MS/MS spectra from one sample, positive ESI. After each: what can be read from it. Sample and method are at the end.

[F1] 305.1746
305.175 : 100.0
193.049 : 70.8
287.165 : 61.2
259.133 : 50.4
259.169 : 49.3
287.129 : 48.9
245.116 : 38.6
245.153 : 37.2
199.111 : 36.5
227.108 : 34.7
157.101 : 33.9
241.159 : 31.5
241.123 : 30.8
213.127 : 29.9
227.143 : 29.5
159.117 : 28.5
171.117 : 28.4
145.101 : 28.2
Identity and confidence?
Composition C18H25O4+; not identified further. Confidence 0.99. RT = 0.6 min.
Candidates for C18H24O4 [M+H]+, with the chance of each: 0.34 C=C1CCC(C2CC(=O)OC2=O)C(=O)CCC2C1CC2(C)C; 0.04 CC1CCC2C3=C1C(=O)OC3(O)C1(C)CC(=O)CC1CC2C; 0.62 none of these
Peaks: 145.101: C11H13+; 157.101: C12H13+; 159.117: C12H15+; 171.117: C13H15+; 193.049: C10H9O4+; 199.111: C14H15O+; 213.127: C15H17O+ (C3H8O3 lost); 227.108: C15H15O2+ (C3H10O2 lost); 227.143: C16H19O+ (C2H6O3 lost); 241.123: C16H17O2+ (C2H8O2 lost); 241.159: C17H21O+ (CH2O2 + H2O lost); 245.153: C16H21O2+ (C2H4O2 lost); 259.133: C16H19O3+ (C2H6O lost); 259.169: C17H23O2+ (CH2O2 lost); 287.165: C18H23O3+ (H2O lost); 305.175: C18H25O4+ precursor

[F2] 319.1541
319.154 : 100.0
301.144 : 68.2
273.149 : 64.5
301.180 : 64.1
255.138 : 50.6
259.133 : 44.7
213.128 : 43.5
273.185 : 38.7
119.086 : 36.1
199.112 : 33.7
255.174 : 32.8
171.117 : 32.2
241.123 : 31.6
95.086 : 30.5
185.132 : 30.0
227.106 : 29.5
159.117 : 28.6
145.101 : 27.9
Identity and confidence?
Composition C18H23O5+; not identified further. Confidence 1.00. RT = 0.6 min.
Peaks: 95.086: C7H11+; 119.086: C9H11+; 145.101: C11H13+; 159.117: C12H15+; 171.117: C13H15+; 185.132: C14H17+; 199.112: C14H15O+; 213.128: C15H17O+; 227.106: C15H15O2+ (C3H8O3 lost); 241.123: C16H17O2+ (C2H6O3 lost); 255.138: C17H19O2+ (CH2O2 + H2O lost); 259.133: C16H19O3+ (C2H4O2 lost); 273.149: C17H21O3+ (CH2O2 lost); 301.144: C18H21O4+ (H2O lost); 319.154: C18H23O5+ precursor

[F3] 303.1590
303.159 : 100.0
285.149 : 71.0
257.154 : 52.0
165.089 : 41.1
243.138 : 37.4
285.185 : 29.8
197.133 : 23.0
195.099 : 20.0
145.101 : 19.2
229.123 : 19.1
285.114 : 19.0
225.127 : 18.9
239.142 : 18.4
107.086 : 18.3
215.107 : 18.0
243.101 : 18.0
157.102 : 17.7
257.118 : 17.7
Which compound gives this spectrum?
Composition C18H23O4+; not identified further. Confidence 1.00. RT = 0.6 min.
Peaks: 107.086: C8H11+; 145.101: C11H13+; 157.102: C12H13+; 197.133: C15H17+; 215.107: C14H15O2+ (C4H8O2 lost); 225.127: C16H17O+ (C2H6O3 lost); 229.123: C15H17O2+ (C3H6O2 lost); 239.142: C17H19O+ (CH2O2 + H2O lost); 243.101: C15H15O3+ (C3H8O lost); 243.138: C16H19O2+ (C2H4O2 lost); 257.118: C16H17O3+ (C2H6O lost); 257.154: C17H21O2+ (CH2O2 lost); 285.149: C18H21O3+ (H2O lost); 303.159: C18H23O4+ precursor

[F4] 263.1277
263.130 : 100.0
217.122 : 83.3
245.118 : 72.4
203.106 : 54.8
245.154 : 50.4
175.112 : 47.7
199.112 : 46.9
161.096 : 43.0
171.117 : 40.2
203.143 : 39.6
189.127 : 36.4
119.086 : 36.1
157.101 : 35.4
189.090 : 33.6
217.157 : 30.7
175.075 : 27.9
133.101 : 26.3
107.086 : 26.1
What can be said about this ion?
Level 3: C15H18O4 | [M+H]+ | CC1C(=O)OC2C3=C(CO)C(=O)C=CC3(C)CCC12 or isomer The spectrum does not separate it from Psilostachyin B (C=C1C(=O)OC2C1CCC(C)=C1CCC(=O)OC12C). RT = 0.6 min.
Peaks: 107.086: C8H11+; 119.086: C9H11+; 133.101: C10H13+; 157.101: C12H13+; 161.096: C11H13O+; 171.117: C13H15+ (C2H4O4 lost); 175.075: C11H11O2+ (C4H8O2 lost); 175.112: C12H15O+ (C3H4O3 lost); 189.090: C12H13O2+ (C3H6O2 lost); 189.127: C13H17O+ (C2H2O3 lost); 199.112: C14H15O+ (CH2O2 + H2O lost); 203.106: C13H15O2+ (C2H4O2 lost); 217.122: C14H17O2+ (CH2O2 lost); 245.118: C15H17O3+ (H2O lost); 263.130: C15H19O4+ precursor

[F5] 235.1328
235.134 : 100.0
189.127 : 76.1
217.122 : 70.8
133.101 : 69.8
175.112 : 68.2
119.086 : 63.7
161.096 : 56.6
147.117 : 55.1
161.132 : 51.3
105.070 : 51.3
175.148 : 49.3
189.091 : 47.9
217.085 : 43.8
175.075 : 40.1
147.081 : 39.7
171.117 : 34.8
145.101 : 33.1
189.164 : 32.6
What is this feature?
Composition C14H19O3+; not identified further. Confidence 1.00. RT = 0.6 min.
Peaks: 105.070: C8H9+; 119.086: C9H11+; 133.101: C10H13+; 145.101: C11H13+ (C3H6O3 lost); 147.081: C10H11O+ (C4H8O2 lost); 147.117: C11H15+ (C3H4O3 lost); 161.096: C11H13O+ (C3H6O2 lost); 161.132: C12H17+ (C2H2O3 lost); 171.117: C13H15+ (CH2O2 + H2O lost); 175.075: C11H11O2+ (C3H8O lost); 175.112: C12H15O+ (C2H4O2 lost); 189.091: C12H13O2+ (C2H6O lost); 189.127: C13H17O+ (CH2O2 lost); 217.122: C14H17O2+ (H2O lost); 235.134: C14H19O3+ precursor

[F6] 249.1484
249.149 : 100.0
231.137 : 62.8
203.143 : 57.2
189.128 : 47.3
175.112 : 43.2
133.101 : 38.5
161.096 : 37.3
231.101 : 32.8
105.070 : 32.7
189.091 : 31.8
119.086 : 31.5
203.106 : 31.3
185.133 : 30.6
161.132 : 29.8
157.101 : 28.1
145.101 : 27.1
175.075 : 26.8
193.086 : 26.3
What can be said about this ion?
Ion C15H21O3+, likely [M+H]+ of C15H20O3; structure open. Confidence 0.80. RT = 0.7 min.
Peaks: 105.070: C8H9+; 119.086: C9H11+; 133.101: C10H13+; 145.101: C11H13+; 157.101: C12H13+ (C3H8O3 lost); 161.096: C11H13O+ (C4H8O2 lost); 161.132: C12H17+ (C3H4O3 lost); 175.075: C11H11O2+ (C4H10O lost); 175.112: C12H15O+ (C3H6O2 lost); 185.133: C14H17+ (CH2O2 + H2O lost); 189.091: C12H13O2+ (C3H8O lost); 189.128: C13H17O+ (C2H4O2 lost); 193.086: C11H13O3+ (C4H8 lost); 203.106: C13H15O2+ (C2H6O lost); 203.143: C14H19O+ (CH2O2 lost); 231.137: C15H19O2+ (H2O lost); 249.149: C15H21O3+ precursor

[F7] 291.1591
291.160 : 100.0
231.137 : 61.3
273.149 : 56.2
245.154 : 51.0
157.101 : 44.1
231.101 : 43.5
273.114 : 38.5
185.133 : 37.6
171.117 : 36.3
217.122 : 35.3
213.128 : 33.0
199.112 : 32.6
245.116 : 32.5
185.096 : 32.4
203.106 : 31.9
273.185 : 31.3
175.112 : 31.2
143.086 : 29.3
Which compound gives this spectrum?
Composition C17H23O4+; not identified further. Confidence 1.00. RT = 0.7 min.
Peaks: 143.086: C11H11+; 157.101: C12H13+; 171.117: C13H15+; 175.112: C12H15O+; 185.096: C13H13O+; 185.133: C14H17+; 199.112: C14H15O+ (C3H8O3 lost); 203.106: C13H15O2+ (C4H8O2 lost); 213.128: C15H17O+ (C2H6O3 lost); 217.122: C14H17O2+ (C3H6O2 lost); 231.101: C14H15O3+ (C3H8O lost); 231.137: C15H19O2+ (C2H4O2 lost); 245.154: C16H21O2+ (CH2O2 lost); 273.149: C17H21O3+ (H2O lost); 291.160: C17H23O4+ precursor

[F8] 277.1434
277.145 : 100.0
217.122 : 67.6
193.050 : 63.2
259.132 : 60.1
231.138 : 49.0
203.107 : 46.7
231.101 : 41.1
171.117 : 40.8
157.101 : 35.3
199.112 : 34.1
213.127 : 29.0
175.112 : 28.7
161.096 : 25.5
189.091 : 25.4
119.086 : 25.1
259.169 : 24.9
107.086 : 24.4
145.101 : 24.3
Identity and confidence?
Composition C16H21O4+; not identified further. Confidence 1.00. RT = 0.7 min.
Peaks: 107.086: C8H11+; 119.086: C9H11+; 145.101: C11H13+; 157.101: C12H13+; 161.096: C11H13O+; 171.117: C13H15+; 175.112: C12H15O+; 189.091: C12H13O2+ (C4H8O2 lost); 193.050: C10H9O4+ (C6H12 lost); 199.112: C14H15O+ (C2H6O3 lost); 203.107: C13H15O2+ (C3H6O2 lost); 213.127: C15H17O+ (CH2O2 + H2O lost); 217.122: C14H17O2+ (C2H4O2 lost); 231.101: C14H15O3+ (C2H6O lost); 231.138: C15H19O2+ (CH2O2 lost); 259.132: C16H19O3+ (H2O lost); 277.145: C16H21O4+ precursor

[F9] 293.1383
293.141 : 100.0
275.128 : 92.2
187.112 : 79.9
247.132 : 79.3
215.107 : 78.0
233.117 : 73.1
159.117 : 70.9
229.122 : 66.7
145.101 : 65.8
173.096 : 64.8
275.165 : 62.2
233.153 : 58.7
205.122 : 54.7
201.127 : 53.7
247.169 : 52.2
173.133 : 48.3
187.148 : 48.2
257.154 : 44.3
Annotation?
Not annotated. RT = 0.7 min

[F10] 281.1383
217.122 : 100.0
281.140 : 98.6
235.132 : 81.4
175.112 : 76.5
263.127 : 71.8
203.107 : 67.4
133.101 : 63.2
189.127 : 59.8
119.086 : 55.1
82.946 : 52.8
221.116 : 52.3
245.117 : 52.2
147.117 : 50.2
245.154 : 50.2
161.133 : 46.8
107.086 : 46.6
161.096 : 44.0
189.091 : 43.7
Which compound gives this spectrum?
Ion C15H21O5+, likely [M+H]+ of C15H20O5; structure open. Confidence 0.90. RT = 0.7 min.
Peaks: 107.086: C8H11+; 119.086: C9H11+; 133.101: C10H13+; 147.117: C11H15+; 161.096: C11H13O+; 161.133: C12H17+; 175.112: C12H15O+; 189.091: C12H13O2+ (C3H8O3 lost); 189.127: C13H17O+ (C2H4O4 lost); 203.107: C13H15O2+ (C2H6O3 lost); 217.122: C14H17O2+ (CH2O2 + H2O lost); 235.132: C14H19O3+ (CH2O2 lost); 245.117: C15H17O3+ (2 H2O lost); 263.127: C15H19O4+ (H2O lost); 281.140: C15H21O5+ precursor

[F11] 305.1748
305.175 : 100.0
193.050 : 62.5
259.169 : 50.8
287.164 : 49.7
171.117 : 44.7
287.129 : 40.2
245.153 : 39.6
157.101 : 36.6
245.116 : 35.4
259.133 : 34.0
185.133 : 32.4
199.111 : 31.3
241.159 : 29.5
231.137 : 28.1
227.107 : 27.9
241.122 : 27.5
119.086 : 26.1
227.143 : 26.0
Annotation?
Composition C18H25O4+; not identified further. Confidence 1.00. RT = 0.7 min.
Peaks: 119.086: C9H11+; 157.101: C12H13+; 171.117: C13H15+; 185.133: C14H17+; 193.050: C10H9O4+; 199.111: C14H15O+; 227.107: C15H15O2+ (C3H10O2 lost); 227.143: C16H19O+ (C2H6O3 lost); 231.137: C15H19O2+ (C3H6O2 lost); 241.122: C16H17O2+ (C2H8O2 lost); 241.159: C17H21O+ (CH2O2 + H2O lost); 245.116: C15H17O3+ (C3H8O lost); 245.153: C16H21O2+ (C2H4O2 lost); 259.133: C16H19O3+ (C2H6O lost); 259.169: C17H23O2+ (CH2O2 lost); 287.164: C18H23O3+ (H2O lost); 305.175: C18H25O4+ precursor

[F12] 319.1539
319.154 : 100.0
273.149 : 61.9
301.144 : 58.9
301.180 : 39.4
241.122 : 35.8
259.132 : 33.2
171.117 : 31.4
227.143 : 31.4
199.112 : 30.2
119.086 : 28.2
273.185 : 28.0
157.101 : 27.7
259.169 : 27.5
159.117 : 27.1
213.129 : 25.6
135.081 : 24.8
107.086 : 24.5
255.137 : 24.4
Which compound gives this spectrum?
Composition C18H23O5+; not identified further. Confidence 1.00. RT = 0.7 min.
Peaks: 107.086: C8H11+; 119.086: C9H11+; 135.081: C9H11O+; 157.101: C12H13+; 159.117: C12H15+; 171.117: C13H15+; 199.112: C14H15O+; 227.143: C16H19O+ (C2H4O4 lost); 241.122: C16H17O2+ (C2H6O3 lost); 255.137: C17H19O2+ (CH2O2 + H2O lost); 259.132: C16H19O3+ (C2H4O2 lost); 273.149: C17H21O3+ (CH2O2 lost); 301.144: C18H21O4+ (H2O lost); 319.154: C18H23O5+ precursor

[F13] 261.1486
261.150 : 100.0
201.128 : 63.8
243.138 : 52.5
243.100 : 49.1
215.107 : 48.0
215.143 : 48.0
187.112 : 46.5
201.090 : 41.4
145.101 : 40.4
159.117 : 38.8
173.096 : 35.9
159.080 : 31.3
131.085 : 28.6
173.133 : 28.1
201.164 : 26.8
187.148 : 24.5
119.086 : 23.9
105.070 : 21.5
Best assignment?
Composition C16H21O3+; not identified further. Confidence 0.99. RT = 0.7 min.
Peaks: 105.070: C8H9+; 119.086: C9H11+; 131.085: C10H11+; 145.101: C11H13+; 159.080: C11H11O+; 159.117: C12H15+; 173.096: C12H13O+ (C4H8O2 lost); 173.133: C13H17+ (C3H4O3 lost); 187.112: C13H15O+ (C3H6O2 lost); 187.148: C14H19+ (C2H2O3 lost); 201.090: C13H13O2+ (C3H8O lost); 201.128: C14H17O+ (C2H4O2 lost); 215.107: C14H15O2+ (C2H6O lost); 215.143: C15H19O+ (CH2O2 lost); 243.138: C16H19O2+ (H2O lost); 261.150: C16H21O3+ precursor

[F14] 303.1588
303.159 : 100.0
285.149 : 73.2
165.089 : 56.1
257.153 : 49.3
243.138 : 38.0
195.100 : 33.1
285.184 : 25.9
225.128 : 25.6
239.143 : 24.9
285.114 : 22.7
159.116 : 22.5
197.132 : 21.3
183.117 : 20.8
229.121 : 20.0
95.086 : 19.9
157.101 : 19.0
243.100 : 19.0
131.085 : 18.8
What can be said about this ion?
Composition C18H23O4+; not identified further. Confidence 1.00. RT = 0.7 min.
Peaks: 95.086: C7H11+; 131.085: C10H11+; 157.101: C12H13+; 159.116: C12H15+; 183.117: C14H15+; 197.132: C15H17+; 225.128: C16H17O+ (C2H6O3 lost); 229.121: C15H17O2+ (C3H6O2 lost); 239.143: C17H19O+ (CH2O2 + H2O lost); 243.138: C16H19O2+ (C2H4O2 lost); 257.153: C17H21O2+ (CH2O2 lost); 285.149: C18H21O3+ (H2O lost); 303.159: C18H23O4+ precursor

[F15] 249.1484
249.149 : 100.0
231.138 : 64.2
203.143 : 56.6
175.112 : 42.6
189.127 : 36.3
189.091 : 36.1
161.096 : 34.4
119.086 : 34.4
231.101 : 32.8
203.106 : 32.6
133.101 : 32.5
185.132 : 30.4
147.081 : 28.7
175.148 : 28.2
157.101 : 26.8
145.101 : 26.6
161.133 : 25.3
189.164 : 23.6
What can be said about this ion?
Composition C15H21O3+; not identified further. Confidence 1.00. RT = 0.8 min.
Peaks: 119.086: C9H11+; 133.101: C10H13+; 145.101: C11H13+; 147.081: C10H11O+; 157.101: C12H13+ (C3H8O3 lost); 161.096: C11H13O+ (C4H8O2 lost); 161.133: C12H17+ (C3H4O3 lost); 175.112: C12H15O+ (C3H6O2 lost); 175.148: C13H19+ (C2H2O3 lost); 185.132: C14H17+ (CH2O2 + H2O lost); 189.091: C12H13O2+ (C3H8O lost); 189.127: C13H17O+ (C2H4O2 lost); 203.106: C13H15O2+ (C2H6O lost); 203.143: C14H19O+ (CH2O2 lost); 231.138: C15H19O2+ (H2O lost); 249.149: C15H21O3+ precursor

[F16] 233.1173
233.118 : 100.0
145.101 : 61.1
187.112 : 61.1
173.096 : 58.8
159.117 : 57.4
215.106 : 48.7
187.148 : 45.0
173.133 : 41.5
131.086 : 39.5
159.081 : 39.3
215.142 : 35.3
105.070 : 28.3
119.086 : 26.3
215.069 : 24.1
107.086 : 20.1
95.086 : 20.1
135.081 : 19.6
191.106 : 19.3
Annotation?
Composition C14H17O3+; not identified further. Confidence 1.00. RT = 0.8 min.
Peaks: 95.086: C7H11+; 105.070: C8H9+; 107.086: C8H11+; 119.086: C9H11+; 131.086: C10H11+; 135.081: C9H11O+ (C5H6O2 lost); 145.101: C11H13+ (C3H4O3 lost); 159.081: C11H11O+ (C3H6O2 lost); 159.117: C12H15+ (C2H2O3 lost); 173.096: C12H13O+ (C2H4O2 lost); 187.112: C13H15O+ (CH2O2 lost); 215.106: C14H15O2+ (H2O lost); 233.118: C14H17O3+ precursor

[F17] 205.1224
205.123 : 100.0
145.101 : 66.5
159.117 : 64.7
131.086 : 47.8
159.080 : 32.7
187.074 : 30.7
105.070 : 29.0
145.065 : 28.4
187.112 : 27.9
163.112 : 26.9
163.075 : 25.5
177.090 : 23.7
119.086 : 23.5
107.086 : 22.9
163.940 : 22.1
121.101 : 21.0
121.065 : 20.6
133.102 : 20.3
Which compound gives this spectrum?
Composition C13H17O2+; not identified further. Confidence 1.00. RT = 0.8 min.
Peaks: 105.070: C8H9+; 107.086: C8H11+ (C5H6O2 lost); 119.086: C9H11+ (C4H6O2 lost); 121.065: C8H9O+ (C5H8O lost); 121.101: C9H13+ (C4H4O2 lost); 131.086: C10H11+ (C3H6O2 lost); 133.102: C10H13+ (C3H4O2 lost); 145.065: C10H9O+ (C3H8O lost); 145.101: C11H13+ (C2H4O2 lost); 159.080: C11H11O+ (C2H6O lost); 159.117: C12H15+ (CH2O2 lost); 163.075: C10H11O2+ (C3H6 lost); 163.112: C11H15O+ (C2H2O lost); 187.112: C13H15O+ (H2O lost); 205.123: C13H17O2+ precursor

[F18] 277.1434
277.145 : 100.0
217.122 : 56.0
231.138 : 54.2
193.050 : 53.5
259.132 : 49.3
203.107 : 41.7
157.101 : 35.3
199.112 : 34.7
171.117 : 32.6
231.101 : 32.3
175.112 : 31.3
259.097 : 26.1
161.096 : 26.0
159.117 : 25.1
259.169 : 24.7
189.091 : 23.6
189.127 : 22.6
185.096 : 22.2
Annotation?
Composition C16H21O4+; not identified further. Confidence 1.00. RT = 0.8 min.
Peaks: 157.101: C12H13+; 159.117: C12H15+; 161.096: C11H13O+; 171.117: C13H15+; 175.112: C12H15O+; 185.096: C13H13O+ (C3H8O3 lost); 189.091: C12H13O2+ (C4H8O2 lost); 189.127: C13H17O+ (C3H4O3 lost); 193.050: C10H9O4+ (C6H12 lost); 199.112: C14H15O+ (C2H6O3 lost); 203.107: C13H15O2+ (C3H6O2 lost); 217.122: C14H17O2+ (C2H4O2 lost); 231.101: C14H15O3+ (C2H6O lost); 231.138: C15H19O2+ (CH2O2 lost); 259.132: C16H19O3+ (H2O lost); 277.145: C16H21O4+ precursor

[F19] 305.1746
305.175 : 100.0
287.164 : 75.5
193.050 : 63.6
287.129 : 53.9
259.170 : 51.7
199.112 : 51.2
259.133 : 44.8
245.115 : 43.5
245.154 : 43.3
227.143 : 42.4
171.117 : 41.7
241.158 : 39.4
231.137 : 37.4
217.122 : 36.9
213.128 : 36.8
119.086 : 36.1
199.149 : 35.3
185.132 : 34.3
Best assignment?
Composition C18H25O4+; not identified further. Confidence 1.00. RT = 0.8 min.
Peaks: 119.086: C9H11+; 171.117: C13H15+; 185.132: C14H17+; 193.050: C10H9O4+; 199.112: C14H15O+; 199.149: C15H19+; 213.128: C15H17O+ (C3H8O3 lost); 217.122: C14H17O2+ (C4H8O2 lost); 227.143: C16H19O+ (C2H6O3 lost); 231.137: C15H19O2+ (C3H6O2 lost); 241.158: C17H21O+ (CH2O2 + H2O lost); 245.154: C16H21O2+ (C2H4O2 lost); 259.133: C16H19O3+ (C2H6O lost); 259.170: C17H23O2+ (CH2O2 lost); 287.164: C18H23O3+ (H2O lost); 305.175: C18H25O4+ precursor

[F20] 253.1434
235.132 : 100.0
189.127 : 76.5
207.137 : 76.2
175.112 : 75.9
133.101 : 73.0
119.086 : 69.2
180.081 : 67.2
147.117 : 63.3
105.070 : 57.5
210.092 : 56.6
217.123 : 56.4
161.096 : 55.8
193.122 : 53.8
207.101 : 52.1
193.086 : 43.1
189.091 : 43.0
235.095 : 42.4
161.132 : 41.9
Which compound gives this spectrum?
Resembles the [M+H-H2O]+ spectrum of artemisinin (CC1CCC2C(C)C(=O)OC3OC4(C)CCC1C32OO4, m/z 265.1434); the precursor differs by -C. That gives C14H21O4+. The formula is firmer than the structure. RT = 0.8 min.
Peaks: 105.070: C8H9+; 119.086: C9H11+; 133.101: C10H13+; 147.117: C11H15+; 161.096: C11H13O+ (C3H8O3 lost); 161.132: C12H17+ (C2H4O4 lost); 175.112: C12H15O+ (C2H6O3 lost); 189.091: C12H13O2+ (C2H8O2 lost); 189.127: C13H17O+ (CH2O2 + H2O lost); 193.122: C12H17O2+ (C2H4O2 lost); 207.101: C12H15O3+ (C2H6O lost); 207.137: C13H19O2+ (CH2O2 lost); 217.123: C14H17O2+ (2 H2O lost); 235.132: C14H19O3+ (H2O lost)

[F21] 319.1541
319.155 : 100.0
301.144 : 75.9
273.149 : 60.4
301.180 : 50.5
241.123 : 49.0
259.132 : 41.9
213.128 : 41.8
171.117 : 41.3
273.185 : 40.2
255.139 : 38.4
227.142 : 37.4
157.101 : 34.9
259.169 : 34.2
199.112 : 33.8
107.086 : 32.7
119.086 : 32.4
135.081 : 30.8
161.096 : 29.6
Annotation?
Composition C18H23O5+; not identified further. Confidence 0.98. RT = 0.8 min.
Candidates for C18H22O5 [M+H]+, with the chance of each: 0.07 Laurycolactone A, CC1=CC(=O)C2(C)C1CC(=O)C1(C)C3C(=O)OC(C3C)C(O)C21; 0.03 3-hydroxy-5,17-dioxo-4,5-secoestra-2,10-diene-3-oic acid, CC12CCC3C(=CC=C(O)C(=O)O)C(=O)CCC3C1CCC2=O; 0.90 none of these
Peaks: 107.086: C8H11+; 119.086: C9H11+; 135.081: C9H11O+; 157.101: C12H13+; 161.096: C11H13O+; 171.117: C13H15+; 199.112: C14H15O+; 213.128: C15H17O+; 227.142: C16H19O+ (C2H4O4 lost); 241.123: C16H17O2+ (C2H6O3 lost); 255.139: C17H19O2+ (CH2O2 + H2O lost); 259.132: C16H19O3+ (C2H4O2 lost); 273.149: C17H21O3+ (CH2O2 lost); 301.144: C18H21O4+ (H2O lost); 319.155: C18H23O5+ precursor

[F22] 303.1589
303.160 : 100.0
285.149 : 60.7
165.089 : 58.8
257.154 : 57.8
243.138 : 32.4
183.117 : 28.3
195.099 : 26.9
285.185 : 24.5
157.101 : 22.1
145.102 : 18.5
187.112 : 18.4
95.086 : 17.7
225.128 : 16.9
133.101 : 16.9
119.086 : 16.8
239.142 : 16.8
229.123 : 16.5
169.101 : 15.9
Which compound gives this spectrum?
Composition C18H23O4+; not identified further. Confidence 1.00. RT = 0.8 min.
Peaks: 95.086: C7H11+; 119.086: C9H11+; 133.101: C10H13+; 145.102: C11H13+; 157.101: C12H13+; 169.101: C13H13+; 183.117: C14H15+; 187.112: C13H15O+; 225.128: C16H17O+ (C2H6O3 lost); 229.123: C15H17O2+ (C3H6O2 lost); 243.138: C16H19O2+ (C2H4O2 lost); 257.154: C17H21O2+ (CH2O2 lost); 285.149: C18H21O3+ (H2O lost); 303.160: C18H23O4+ precursor

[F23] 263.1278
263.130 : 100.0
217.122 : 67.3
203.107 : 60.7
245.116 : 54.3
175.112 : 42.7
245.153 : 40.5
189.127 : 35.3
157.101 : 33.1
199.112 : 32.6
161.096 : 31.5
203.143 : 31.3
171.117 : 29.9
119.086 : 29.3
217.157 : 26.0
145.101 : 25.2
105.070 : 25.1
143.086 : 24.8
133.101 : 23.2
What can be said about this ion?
Not annotated. RT = 0.8 min

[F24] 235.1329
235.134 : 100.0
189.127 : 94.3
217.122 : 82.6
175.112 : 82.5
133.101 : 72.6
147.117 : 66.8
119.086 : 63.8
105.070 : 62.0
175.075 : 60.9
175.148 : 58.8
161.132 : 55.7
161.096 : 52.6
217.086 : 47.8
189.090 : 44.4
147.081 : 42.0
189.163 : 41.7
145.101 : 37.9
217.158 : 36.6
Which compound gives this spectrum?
Level 3: related to the [M+H]+ ion of Alloalantolactone, C=C1C(=O)OC2CC3(C)CCCC(C)=C3CC12, with +O -CH2 (+1.9793 Da). Ion C14H19O3+, neutral C14H18O3. The formula is firmer than the structure. Possibly an in-source product of F20. RT = 0.8 min.
Peaks: 105.070: C8H9+; 119.086: C9H11+; 133.101: C10H13+; 145.101: C11H13+ (C3H6O3 lost); 147.081: C10H11O+ (C4H8O2 lost); 147.117: C11H15+ (C3H4O3 lost); 161.096: C11H13O+ (C3H6O2 lost); 161.132: C12H17+ (C2H2O3 lost); 175.075: C11H11O2+ (C3H8O lost); 189.090: C12H13O2+ (C2H6O lost); 189.127: C13H17O+ (CH2O2 lost); 217.122: C14H17O2+ (H2O lost); 235.134: C14H19O3+ precursor

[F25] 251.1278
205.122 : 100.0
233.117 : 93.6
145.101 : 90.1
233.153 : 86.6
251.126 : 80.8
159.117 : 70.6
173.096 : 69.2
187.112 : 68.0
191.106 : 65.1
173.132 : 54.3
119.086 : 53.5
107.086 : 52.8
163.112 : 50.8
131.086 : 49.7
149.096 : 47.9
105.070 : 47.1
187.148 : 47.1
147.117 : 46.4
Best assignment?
Unassigned. RT = 0.9 min

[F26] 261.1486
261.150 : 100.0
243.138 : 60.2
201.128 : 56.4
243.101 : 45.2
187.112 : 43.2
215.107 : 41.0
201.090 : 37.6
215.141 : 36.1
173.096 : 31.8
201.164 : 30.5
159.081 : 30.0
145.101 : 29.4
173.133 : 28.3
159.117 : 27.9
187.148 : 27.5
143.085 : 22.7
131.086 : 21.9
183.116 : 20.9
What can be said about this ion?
Composition C16H21O3+; not identified further. Confidence 1.00. RT = 0.9 min.
Peaks: 131.086: C10H11+; 143.085: C11H11+; 145.101: C11H13+; 159.081: C11H11O+; 159.117: C12H15+; 173.096: C12H13O+ (C4H8O2 lost); 173.133: C13H17+ (C3H4O3 lost); 183.116: C14H15+ (C2H6O3 lost); 187.112: C13H15O+ (C3H6O2 lost); 187.148: C14H19+ (C2H2O3 lost); 201.128: C14H17O+ (C2H4O2 lost); 215.107: C14H15O2+ (C2H6O lost); 243.138: C16H19O2+ (H2O lost); 261.150: C16H21O3+ precursor

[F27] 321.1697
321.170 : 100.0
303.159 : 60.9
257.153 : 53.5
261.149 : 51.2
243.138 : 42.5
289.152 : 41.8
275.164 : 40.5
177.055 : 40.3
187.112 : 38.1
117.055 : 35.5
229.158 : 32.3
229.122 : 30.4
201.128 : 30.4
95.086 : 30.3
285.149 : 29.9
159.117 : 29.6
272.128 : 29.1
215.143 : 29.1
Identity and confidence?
Composition C18H25O5+; not identified further. Confidence 0.99. RT = 0.9 min.
Peaks: 95.086: C7H11+; 117.055: C5H9O3+; 159.117: C12H15+; 177.055: C10H9O3+; 187.112: C13H15O+; 201.128: C14H17O+; 215.143: C15H19O+; 229.122: C15H17O2+ (C3H8O3 lost); 229.158: C16H21O+ (C2H4O4 lost); 243.138: C16H19O2+ (C2H6O3 lost); 257.153: C17H21O2+ (CH2O2 + H2O lost); 261.149: C16H21O3+ (C2H4O2 lost); 275.164: C17H23O3+ (CH2O2 lost); 285.149: C18H21O3+ (2 H2O lost); 303.159: C18H23O4+ (H2O lost); 321.170: C18H25O5+ precursor

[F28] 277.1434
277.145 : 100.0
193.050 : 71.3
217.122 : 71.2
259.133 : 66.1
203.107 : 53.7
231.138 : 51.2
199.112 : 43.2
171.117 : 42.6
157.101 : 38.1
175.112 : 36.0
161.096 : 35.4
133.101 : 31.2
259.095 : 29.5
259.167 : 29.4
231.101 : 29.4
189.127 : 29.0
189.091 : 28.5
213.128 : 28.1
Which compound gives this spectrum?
Composition C16H21O4+; not identified further. Confidence 1.00. RT = 0.9 min.
Peaks: 133.101: C10H13+; 157.101: C12H13+; 161.096: C11H13O+; 171.117: C13H15+; 175.112: C12H15O+; 189.091: C12H13O2+ (C4H8O2 lost); 189.127: C13H17O+ (C3H4O3 lost); 193.050: C10H9O4+ (C6H12 lost); 199.112: C14H15O+ (C2H6O3 lost); 203.107: C13H15O2+ (C3H6O2 lost); 213.128: C15H17O+ (CH2O2 + H2O lost); 217.122: C14H17O2+ (C2H4O2 lost); 231.101: C14H15O3+ (C2H6O lost); 231.138: C15H19O2+ (CH2O2 lost); 259.133: C16H19O3+ (H2O lost); 277.145: C16H21O4+ precursor

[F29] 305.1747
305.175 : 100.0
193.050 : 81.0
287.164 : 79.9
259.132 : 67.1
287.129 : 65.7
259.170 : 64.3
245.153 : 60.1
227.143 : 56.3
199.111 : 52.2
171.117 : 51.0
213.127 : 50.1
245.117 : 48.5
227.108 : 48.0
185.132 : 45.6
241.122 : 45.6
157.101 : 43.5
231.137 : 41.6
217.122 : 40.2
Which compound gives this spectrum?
Composition C18H25O4+; not identified further. Confidence 1.00. RT = 0.9 min.
Peaks: 157.101: C12H13+; 171.117: C13H15+; 185.132: C14H17+; 193.050: C10H9O4+; 199.111: C14H15O+; 213.127: C15H17O+ (C3H8O3 lost); 217.122: C14H17O2+ (C4H8O2 lost); 227.108: C15H15O2+ (C3H10O2 lost); 227.143: C16H19O+ (C2H6O3 lost); 231.137: C15H19O2+ (C3H6O2 lost); 241.122: C16H17O2+ (C2H8O2 lost); 245.117: C15H17O3+ (C3H8O lost); 245.153: C16H21O2+ (C2H4O2 lost); 259.132: C16H19O3+ (C2H6O lost); 259.170: C17H23O2+ (CH2O2 lost); 287.164: C18H23O3+ (H2O lost); 305.175: C18H25O4+ precursor

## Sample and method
Source given for the study: environmental samples
MS platform: Q Exactive
Preparation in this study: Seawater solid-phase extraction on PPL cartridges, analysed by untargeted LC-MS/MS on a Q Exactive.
Extract: PPL solid-phase extraction
Material: coastal sea water DOM
Study: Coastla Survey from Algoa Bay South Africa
